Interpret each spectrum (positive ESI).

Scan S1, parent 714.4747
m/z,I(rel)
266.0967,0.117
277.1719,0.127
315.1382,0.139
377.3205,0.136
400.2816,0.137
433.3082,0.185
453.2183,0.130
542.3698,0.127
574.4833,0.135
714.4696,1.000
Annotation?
No annotation. It comes off at 10.9 min.

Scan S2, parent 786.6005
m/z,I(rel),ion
184.0732,1.000,C5H15NO4P+
185.0780,0.094,
239.2358,0.039,
337.2819,0.033,
369.2507,0.052,
575.5043,0.298,C37H67O4+
576.5095,0.072,
578.5258,0.045,C33H73NO4P+
784.4899,0.204,
786.6030,0.058,C44H85NO8P+ precursor
Annotation?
phosphatidylcholine; PC 36:2; C44H84NO8P; [M+H]+. It comes off at 10.6 min.

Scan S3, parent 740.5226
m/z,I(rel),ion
263.2339,0.162,
292.1285,0.041,
309.1328,0.174,
337.2708,0.077,
338.2788,0.049,
567.3174,0.067,
599.5040,1.000,C39H67O4+
600.5035,0.441,
601.5056,0.160,
623.3809,0.077,
Which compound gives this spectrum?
phosphatidylethanolamine; PE 36:4; C41H74NO8P; [M+H]+. It comes off at 10.7 min.

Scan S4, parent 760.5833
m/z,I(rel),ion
184.0736,1.000,C5H15NO4P+
216.9244,0.079,
226.9500,0.122,
575.5007,0.542,C37H67O4+
576.5004,0.154,C36H66NO4+
599.4986,0.176,
621.4843,0.304,C34H70O7P+
622.4809,0.132,C33H69NO7P+
719.4541,0.095,
760.5809,0.074,C42H83NO8P+ precursor
Annotation?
Fragments are those of a phosphatidylcholine. Mass fits PC 34:1, C42H82NO8P, as [M+H]+. Sum composition; the individual chains are not resolved. It comes off at 12.2 min.

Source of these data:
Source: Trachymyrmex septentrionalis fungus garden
Instrument: maXis
Sample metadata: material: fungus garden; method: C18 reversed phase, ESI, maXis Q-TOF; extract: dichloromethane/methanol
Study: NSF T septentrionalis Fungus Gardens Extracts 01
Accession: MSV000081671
